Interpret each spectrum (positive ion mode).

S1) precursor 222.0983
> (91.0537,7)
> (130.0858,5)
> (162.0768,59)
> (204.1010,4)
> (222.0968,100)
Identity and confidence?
Ion formula probably C9H12N5O2+. Class: Carboxylic acids and derivatives. tR 142 s.
Peaks: 222.0968 = C9H12N5O2+ precursor; 162.0768 = C7H8N5+ loss of C2H4O2

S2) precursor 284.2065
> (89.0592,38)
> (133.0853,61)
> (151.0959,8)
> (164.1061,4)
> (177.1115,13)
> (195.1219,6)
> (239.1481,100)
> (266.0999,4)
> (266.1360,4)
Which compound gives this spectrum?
Likely formula C12H26O6 ([M+NH4]+, ion C12H30NO6+). Class: Organooxygen compounds. tR 126 s.
Candidates for C12H26O6 [M+NH4]+, with the chance of each: 0.51 3,6,9,12,15-Pentaoxaheptadecan-1-ol, CCOCCOCCOCCOCCOCCO; 0.49 none of these
Peaks: 239.1481 = C10H23O6+ loss of C2H7N; 195.1219 = C8H19O5+ loss of C4H11NO; 151.0959 = C6H15O4+; 133.0853 = C6H13O3+; 89.0592 = C4H9O2+

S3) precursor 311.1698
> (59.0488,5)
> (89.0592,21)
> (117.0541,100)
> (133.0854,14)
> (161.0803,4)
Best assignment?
The ion is C13H27O8+. Class: Carboxylic acids and derivatives. tR 204 s.
Peaks: 161.0803 = C7H13O4+; 133.0854 = C6H13O3+; 117.0541 = C5H9O3+; 89.0592 = C4H9O2+; 59.0488 = C3H7O+

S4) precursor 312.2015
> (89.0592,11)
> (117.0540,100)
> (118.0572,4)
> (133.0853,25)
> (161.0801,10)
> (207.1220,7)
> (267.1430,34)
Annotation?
Likely formula C13H26O7 ([M+NH4]+, ion C13H30NO7+). tR 180 s.
Candidates for C13H26O7 [M+NH4]+, with the chance of each: 0.08 CCOCCOCCOCCOCCOCC(=O)OC; 0.07 CCOC(=O)CCOCCOCCOCCOCCO; 0.85 none of these
Peaks: 267.1430 = C11H23O7+ loss of C2H7N; 207.1220 = C9H19O5+; 161.0801 = C7H13O4+; 133.0853 = C6H13O3+; 117.0540 = C5H9O3+; 89.0592 = C4H9O2+

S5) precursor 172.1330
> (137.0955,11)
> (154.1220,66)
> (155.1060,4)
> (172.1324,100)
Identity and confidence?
gabapentin, C9H17NO2, [M+H]+, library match (level 2). SMILES NCC1(CC(=O)O)CCCCC1. Class: Organic acids and derivatives / Carboxylic acids and derivatives. tR 139 s.
Peaks: 172.1324 = C9H18NO2+ precursor; 155.1060 = C9H15O2+ loss of NH3; 154.1220 = C9H16NO+ loss of H2O; 137.0955 = C9H13O+ loss of H2O + NH3

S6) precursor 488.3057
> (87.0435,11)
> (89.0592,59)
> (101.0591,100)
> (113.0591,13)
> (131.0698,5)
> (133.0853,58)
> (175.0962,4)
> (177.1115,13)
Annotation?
Likely formula C21H42O11 ([M+NH4]+, ion C21H46NO11+). tR 290 s.
Peaks: 177.1115 = C8H17O4+; 175.0962 = C8H15O4+; 133.0853 = C6H13O3+; 131.0698 = C6H11O3+; 113.0591 = C6H9O2+; 101.0591 = C5H9O2+; 89.0592 = C4H9O2+; 87.0435 = C4H7O2+

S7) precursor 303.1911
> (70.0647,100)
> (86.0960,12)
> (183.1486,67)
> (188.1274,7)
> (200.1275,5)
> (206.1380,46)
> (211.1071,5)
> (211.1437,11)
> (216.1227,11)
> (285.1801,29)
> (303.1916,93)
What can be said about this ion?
Likely formula C14H26N2O5 ([M+H]+, ion C14H27N2O5+). Class: Carboxylic acids and derivatives. tR 117 s.
Candidates for C14H26N2O5 [M+H]+, with the chance of each: 0.16 CCC(C)C(NC(=O)C1CCCN1)C(=O)OCC(O)CO (in silico); 0.84 none of these
Peaks: 303.1916 = C14H27N2O5+ precursor; 285.1801 = C14H25N2O4+ loss of H2O; 216.1227 = C10H18NO4+ loss of C4H9NO; 211.1437 = C11H19N2O2+ loss of C3H8O3; 206.1380 = C9H20NO4+ loss of C5H7NO; 200.1275 = C10H18NO3+; 188.1274 = C9H18NO3+; 183.1486 = C10H19N2O+; 86.0960 = C5H12N+; 70.0647 = C4H8N+

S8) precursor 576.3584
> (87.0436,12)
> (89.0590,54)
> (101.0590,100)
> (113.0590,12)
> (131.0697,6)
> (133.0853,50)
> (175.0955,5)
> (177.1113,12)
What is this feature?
Likely formula C25H50O13 ([M+NH4]+, ion C25H54NO13+). tR 307 s.
Candidates for C25H50O13 [M+NH4]+, with the chance of each: 0.07 COC(=O)CCCOCCOCCOCCOCCOCCOCCOCCOCCOCCOCCO (in silico); 0.05 CCOC(=O)CCOCCOCCOCCOCCOCCOCCOCCOCCOCCOCCO; 0.03 COCCOCCOCCOCCOCCOCCOCCOCCOCCOCCOCCC(=O)OC; 0.85 none of these
Peaks: 177.1113 = C8H17O4+; 175.0955 = C8H15O4+; 133.0853 = C6H13O3+; 131.0697 = C6H11O3+; 113.0590 = C6H9O2+; 101.0590 = C5H9O2+; 89.0590 = C4H9O2+; 87.0436 = C4H7O2+

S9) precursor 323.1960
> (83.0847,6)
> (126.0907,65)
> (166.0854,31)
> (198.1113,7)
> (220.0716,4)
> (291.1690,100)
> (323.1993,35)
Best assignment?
Likely formula C17H26N2O4 ([M+H]+, ion C17H27N2O4+). tR 309 s.
Peaks: 291.1690 = C16H23N2O3+ loss of CH4O; 198.1113 = C10H16NO3+; 166.0854 = C9H12NO2+; 126.0907 = C7H12NO+; 83.0847 = C6H11+

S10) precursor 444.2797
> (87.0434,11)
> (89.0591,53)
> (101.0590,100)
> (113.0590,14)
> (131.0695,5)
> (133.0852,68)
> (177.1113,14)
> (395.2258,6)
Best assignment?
Likely formula C19H38O10 ([M+NH4]+, ion C19H42NO10+). tR 279 s.
Candidates for C19H38O10 [M+NH4]+, with the chance of each: 0.07 COC(=O)CCCOCCOCCOCCOCCOCCOCCOCCO (in silico); 0.06 CCOC(=O)CCOCCOCCOCCOCCOCCOCCOCCO; 0.87 none of these
Peaks: 395.2258 = C18H35O9+ loss of CH7NO; 177.1113 = C8H17O4+; 133.0852 = C6H13O3+; 131.0695 = C6H11O3+; 113.0590 = C6H9O2+; 101.0590 = C5H9O2+; 89.0591 = C4H9O2+; 87.0434 = C4H7O2+

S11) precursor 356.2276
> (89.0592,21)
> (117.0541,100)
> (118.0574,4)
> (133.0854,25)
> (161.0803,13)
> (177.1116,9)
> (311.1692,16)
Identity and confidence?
Likely formula C15H30O8 ([M+NH4]+, ion C15H34NO8+). tR 203 s.
Candidates for C15H30O8 [M+NH4]+, with the chance of each: 0.30 CCOCCOCCOCCOCCOCCOCC(=O)OC; 0.04 CCOC(=O)CCOCCOCCOCCOCCOCCO; 0.66 none of these
Peaks: 311.1692 = C13H27O8+ loss of C2H7N; 177.1116 = C8H17O4+; 161.0803 = C7H13O4+; 133.0854 = C6H13O3+; 117.0541 = C5H9O3+; 89.0592 = C4H9O2+

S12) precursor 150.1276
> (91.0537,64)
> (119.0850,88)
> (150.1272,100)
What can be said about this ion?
The ion is C10H16N+. Class: Benzene and substituted derivatives. tR 164 s.
Peaks: 150.1272 = C10H16N+ precursor; 119.0850 = C9H11+ loss of CH5N; 91.0537 = C7H7+ loss of C3H9N

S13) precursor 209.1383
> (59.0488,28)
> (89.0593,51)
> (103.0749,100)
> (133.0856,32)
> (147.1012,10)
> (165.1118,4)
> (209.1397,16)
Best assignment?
The ion is C9H21O5+. Class: Organooxygen compounds. tR 152 s.
Peaks: 209.1397 = C9H21O5+ precursor; 165.1118 = C7H17O4+ loss of C2H4O; 147.1012 = C7H15O3+ loss of C2H6O2; 133.0856 = C6H13O3+ loss of C3H8O2; 103.0749 = C5H11O2+; 89.0593 = C4H9O2+; 59.0488 = C3H7O+

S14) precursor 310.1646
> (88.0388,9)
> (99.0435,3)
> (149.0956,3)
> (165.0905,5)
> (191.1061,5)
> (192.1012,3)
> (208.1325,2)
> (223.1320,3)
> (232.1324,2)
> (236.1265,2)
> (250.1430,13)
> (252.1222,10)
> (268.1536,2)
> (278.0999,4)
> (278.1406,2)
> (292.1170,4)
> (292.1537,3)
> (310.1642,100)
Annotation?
The ion is C16H24NO5+. tR 174 s.
Peaks: 310.1642 = C16H24NO5+ precursor; 292.1537 = C16H22NO4+ loss of H2O; 268.1536 = C14H22NO4+ loss of C2H2O; 252.1222 = C13H18NO4+ loss of C3H6O; 250.1430 = C14H20NO3+ loss of C2H4O2; 236.1265 = C13H18NO3+ loss of C3H6O2; 232.1324 = C14H18NO2+ loss of C2H6O3; 223.1320 = C13H19O3+ loss of C3H5NO2; 208.1325 = C12H18NO2+; 192.1012 = C11H14NO2+; 191.1061 = C12H15O2+; 165.0905 = C10H13O2+; 149.0956 = C10H13O+; 99.0435 = C5H7O2+; 88.0388 = C3H6NO2+

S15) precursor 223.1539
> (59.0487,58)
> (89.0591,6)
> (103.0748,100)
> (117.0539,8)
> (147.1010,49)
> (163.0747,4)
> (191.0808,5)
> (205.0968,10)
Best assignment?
The ion is C10H23O5+. Class: Organooxygen compounds. tR 189 s.
Peaks: 147.1010 = C7H15O3+ loss of C3H8O2; 117.0539 = C5H9O3+; 103.0748 = C5H11O2+; 89.0591 = C4H9O2+; 59.0487 = C3H7O+

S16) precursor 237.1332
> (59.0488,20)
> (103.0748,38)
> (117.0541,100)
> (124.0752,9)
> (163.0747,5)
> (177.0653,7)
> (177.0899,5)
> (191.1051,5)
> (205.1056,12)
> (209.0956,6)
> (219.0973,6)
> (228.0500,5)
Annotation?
Likely formula C10H20O6 ([M+H]+, ion C10H21O6+). tR 212 s.
Candidates for C10H20O6 [M+H]+, with the chance of each: 0.19 methyl 2-[2-[2-(2-methoxyethoxy)ethoxy]ethoxy]acetate, COCCOCCOCCOCC(=O)OC; 0.06 2-methoxyethyl 2-[2-(2-methoxyethoxy)ethoxy]acetate, COCCOCCOCC(=O)OCCOC; 0.05 3-[2-[2-(2-methoxyethoxy)ethoxy]ethoxy]propanoic acid, COCCOCCOCCOCCC(=O)O; 0.03 2-[2-(2-methoxyethoxy)ethoxy]ethyl 2-methoxyacetate, COCCOCCOCCOC(=O)COC; 0.67 none of these
Peaks: 205.1056 = C9H17O5+ loss of CH4O; 117.0541 = C5H9O3+; 103.0748 = C5H11O2+; 59.0488 = C3H7O+

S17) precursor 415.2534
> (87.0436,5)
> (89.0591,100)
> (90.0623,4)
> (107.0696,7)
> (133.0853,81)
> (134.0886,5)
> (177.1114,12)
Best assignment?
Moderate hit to Nonaethylene glycol, OCCOCCOCCOCCOCCOCCOCCOCCOCCO; C18H38O10 as [M+H]+. The formula is firmer than the structure. Belongs to Organic oxygen compounds / Organooxygen compounds. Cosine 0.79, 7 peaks. tR 208 s.
Peaks: 177.1114 = C8H17O4+; 133.0853 = C6H13O3+; 107.0696 = C4H11O3+; 89.0591 = C4H9O2+; 87.0436 = C4H7O2+

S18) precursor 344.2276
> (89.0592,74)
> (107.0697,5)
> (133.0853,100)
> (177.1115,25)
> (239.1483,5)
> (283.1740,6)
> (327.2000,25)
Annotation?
C14H30O8, seen as [M+NH4]+; assigned to heptaethylene glycol, OCCOCCOCCOCCOCCOCCOCCO. Class: Organooxygen compounds. tR 176 s.
Candidates for C14H30O8 [M+NH4]+, with the chance of each: 0.96 heptaethylene glycol, OCCOCCOCCOCCOCCOCCOCCO; 0.04 none of these
Peaks: 327.2000 = C14H31O8+ loss of NH3; 283.1740 = C12H27O7+ loss of C2H7NO; 239.1483 = C10H23O6+; 177.1115 = C8H17O4+; 133.0853 = C6H13O3+; 107.0697 = C4H11O3+; 89.0592 = C4H9O2+

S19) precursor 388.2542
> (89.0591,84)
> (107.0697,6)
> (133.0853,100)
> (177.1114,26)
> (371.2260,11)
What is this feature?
C16H34O9, seen as [M+NH4]+; assigned to Octaethylene glycol, OCCOCCOCCOCCOCCOCCOCCOCCO. Class: Organooxygen compounds. tR 194 s.
Candidates for C16H34O9 [M+NH4]+, with the chance of each: 0.90 Octaethylene glycol, OCCOCCOCCOCCOCCOCCOCCOCCO; 0.10 none of these
Peaks: 371.2260 = C16H35O9+ loss of NH3; 177.1114 = C8H17O4+; 133.0853 = C6H13O3+; 107.0697 = C4H11O3+; 89.0591 = C4H9O2+

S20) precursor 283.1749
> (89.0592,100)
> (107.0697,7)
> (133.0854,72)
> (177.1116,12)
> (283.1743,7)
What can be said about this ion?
Neutral formula C12H26O7 ([M+H]+); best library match Hexaethylene glycol, SMILES OCCOCCOCCOCCOCCOCCO. Belongs to Organooxygen compounds. tR 157 s.
Peaks: 283.1743 = C12H27O7+ precursor; 177.1116 = C8H17O4+; 133.0854 = C6H13O3+; 89.0592 = C4H9O2+

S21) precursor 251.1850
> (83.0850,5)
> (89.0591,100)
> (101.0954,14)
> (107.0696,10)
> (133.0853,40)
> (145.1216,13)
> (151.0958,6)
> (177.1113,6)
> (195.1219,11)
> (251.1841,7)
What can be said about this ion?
Level 2: Tetraethyleneglycol monobutyl ether | C12H26O5 | [M+H]+ | CCCCOCCOCCOCCOCCO. tR 305 s.
Peaks: 251.1841 = C12H27O5+ precursor; 195.1219 = C8H19O5+ loss of C4H8; 177.1113 = C8H17O4+ loss of C4H10O; 151.0958 = C6H15O4+; 145.1216 = C8H17O2+; 133.0853 = C6H13O3+; 107.0696 = C4H11O3+; 101.0954 = C6H13O+; 89.0591 = C4H9O2+; 83.0850 = C6H11+

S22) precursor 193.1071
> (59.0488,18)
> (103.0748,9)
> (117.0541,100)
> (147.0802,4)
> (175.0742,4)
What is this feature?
Likely formula C8H16O5 ([M+H]+, ion C8H17O5+). tR 184 s.
Candidates for C8H16O5 [M+H]+, with the chance of each: 0.09 2-(2-methoxyethoxy)ethyl 2-methoxyacetate, COCCOCCOC(=O)COC; 0.04 2-(2-methoxyethoxy)ethyl 2-hydroxypropanoate, COCCOCCOC(=O)C(C)O; 0.87 none of these
Peaks: 117.0541 = C5H9O3+ loss of C3H8O2; 103.0748 = C5H11O2+ loss of C3H6O3; 59.0488 = C3H7O+

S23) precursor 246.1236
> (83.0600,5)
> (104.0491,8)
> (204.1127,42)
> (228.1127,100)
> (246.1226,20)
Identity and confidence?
C13H15N3O2, seen as [M+H]+. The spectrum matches 4-Acetamidoantipyrine, O=c1c(NC(C)=O)c(C)n(C)n1-c1ccccc1 (MSI level 2). (Organoheterocyclic compounds / Azoles). tR 179 s.
Peaks: 246.1226 = C13H16N3O2+ precursor; 228.1127 = C13H14N3O+ loss of H2O; 204.1127 = C11H14N3O+ loss of C2H2O; 104.0491 = C7H6N+; 83.0600 = C4H7N2+

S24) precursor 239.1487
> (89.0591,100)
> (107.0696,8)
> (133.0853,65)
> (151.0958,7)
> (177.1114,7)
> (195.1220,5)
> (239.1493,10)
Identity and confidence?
The ion is C10H23O6+. Class: Organooxygen compounds. May be an in-source fragment. tR 129 s.
Peaks: 239.1493 = C10H23O6+ precursor; 195.1220 = C8H19O5+ loss of C2H4O; 177.1114 = C8H17O4+ loss of C2H6O2; 151.0958 = C6H15O4+ loss of C4H8O2; 133.0853 = C6H13O3+; 107.0696 = C4H11O3+; 89.0591 = C4H9O2+

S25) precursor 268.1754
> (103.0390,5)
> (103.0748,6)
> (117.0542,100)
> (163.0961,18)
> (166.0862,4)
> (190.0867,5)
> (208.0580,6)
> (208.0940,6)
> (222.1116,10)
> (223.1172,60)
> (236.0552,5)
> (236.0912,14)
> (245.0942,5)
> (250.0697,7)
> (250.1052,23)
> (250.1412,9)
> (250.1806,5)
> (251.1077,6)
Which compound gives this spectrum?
Likely formula C11H22O6 ([M+NH4]+, ion C11H26NO6+). Class: Carboxylic acids and derivatives. tR 153 s.
Candidates for C11H22O6 [M+NH4]+, with the chance of each: 0.11 methyl 2-[2-[2-(2-ethoxyethoxy)ethoxy]ethoxy]acetate, CCOCCOCCOCCOCC(=O)OC; 0.89 none of these
Peaks: 223.1172 = C9H19O6+ loss of C2H7N; 166.0862 = C9H12NO2+; 163.0961 = C7H15O4+; 117.0542 = C5H9O3+; 103.0748 = C5H11O2+; 103.0390 = C4H7O3+

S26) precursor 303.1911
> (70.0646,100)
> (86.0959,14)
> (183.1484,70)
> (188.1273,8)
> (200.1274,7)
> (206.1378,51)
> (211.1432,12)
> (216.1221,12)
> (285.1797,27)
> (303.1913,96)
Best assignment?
Likely formula C14H26N2O5 ([M+H]+, ion C14H27N2O5+). Class: Carboxylic acids and derivatives. tR 119 s.
Candidates for C14H26N2O5 [M+H]+, with the chance of each: 0.16 CCC(C)C(NC(=O)C1CCCN1)C(=O)OCC(O)CO (in silico); 0.84 none of these
Peaks: 303.1913 = C14H27N2O5+ precursor; 285.1797 = C14H25N2O4+ loss of H2O; 216.1221 = C10H18NO4+ loss of C4H9NO; 211.1432 = C11H19N2O2+ loss of C3H8O3; 206.1378 = C9H20NO4+ loss of C5H7NO; 200.1274 = C10H18NO3+; 188.1273 = C9H18NO3+; 183.1484 = C10H19N2O+; 86.0959 = C5H12N+; 70.0646 = C4H8N+

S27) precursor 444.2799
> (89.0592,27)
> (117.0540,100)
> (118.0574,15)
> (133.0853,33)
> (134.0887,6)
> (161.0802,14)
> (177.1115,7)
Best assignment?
Likely formula C19H38O10 ([M+NH4]+, ion C19H42NO10+). Class: Carboxylic acids and derivatives. tR 234 s.
Candidates for C19H38O10 [M+NH4]+, with the chance of each: 0.30 CCOC(=O)CCOCCOCCOCCOCCOCCOCCOCCO; 0.22 CCOCCOCCOCCOCCOCCOCCOCCOCC(=O)OC; 0.48 none of these
Peaks: 177.1115 = C8H17O4+; 161.0802 = C7H13O4+; 133.0853 = C6H13O3+; 117.0540 = C5H9O3+; 89.0592 = C4H9O2+

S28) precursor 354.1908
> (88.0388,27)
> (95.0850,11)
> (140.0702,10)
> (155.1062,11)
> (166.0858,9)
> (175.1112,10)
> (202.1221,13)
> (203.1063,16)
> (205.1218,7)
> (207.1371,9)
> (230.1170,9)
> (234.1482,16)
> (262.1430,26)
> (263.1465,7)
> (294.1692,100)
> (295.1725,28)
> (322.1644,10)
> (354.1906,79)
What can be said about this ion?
Likely formula C18H27NO6 ([M+H]+, ion C18H28NO6+). tR 293 s.
Candidates for C18H27NO6 [M+H]+, with the chance of each: 0.14 COC(=O)CC1C(C(C)=CC=CC(C)C(=O)OC)CNC1C(=O)OC (in silico); 0.86 none of these
Peaks: 354.1906 = C18H28NO6+ precursor; 322.1644 = C17H24NO5+ loss of CH4O; 294.1692 = C16H24NO4+ loss of C2H4O2; 262.1430 = C15H20NO3+ loss of C3H8O3; 234.1482 = C14H20NO2+; 207.1371 = C13H19O2+; 205.1218 = C13H17O2+; 203.1063 = C13H15O2+; 202.1221 = C13H16NO+; 175.1112 = C12H15O+; 166.0858 = C9H12NO2+; 155.1062 = C9H15O2+; 140.0702 = C7H10NO2+; 95.0850 = C7H11+; 88.0388 = C3H6NO2+

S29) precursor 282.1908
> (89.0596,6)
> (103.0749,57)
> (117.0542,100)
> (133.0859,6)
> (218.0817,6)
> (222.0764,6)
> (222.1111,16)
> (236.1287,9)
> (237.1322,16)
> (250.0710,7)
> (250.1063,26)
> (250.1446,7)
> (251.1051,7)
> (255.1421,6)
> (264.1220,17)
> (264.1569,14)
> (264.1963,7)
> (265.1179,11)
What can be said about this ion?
Likely formula C12H24O6 ([M+NH4]+, ion C12H28NO6+). tR 211 s.
Candidates for C12H24O6 [M+NH4]+, with the chance of each: 0.11 ethyl 3-[2-[2-(2-methoxyethoxy)ethoxy]ethoxy]propanoate, CCOC(=O)CCOCCOCCOCCOC; 0.89 none of these
Peaks: 237.1322 = C10H21O6+ loss of C2H7N; 133.0859 = C6H13O3+; 117.0542 = C5H9O3+; 103.0749 = C5H11O2+; 89.0596 = C4H9O2+

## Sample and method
Source given for the study: environmental samples
Mass spectrometer: LTQ Orbitrap Elite
Study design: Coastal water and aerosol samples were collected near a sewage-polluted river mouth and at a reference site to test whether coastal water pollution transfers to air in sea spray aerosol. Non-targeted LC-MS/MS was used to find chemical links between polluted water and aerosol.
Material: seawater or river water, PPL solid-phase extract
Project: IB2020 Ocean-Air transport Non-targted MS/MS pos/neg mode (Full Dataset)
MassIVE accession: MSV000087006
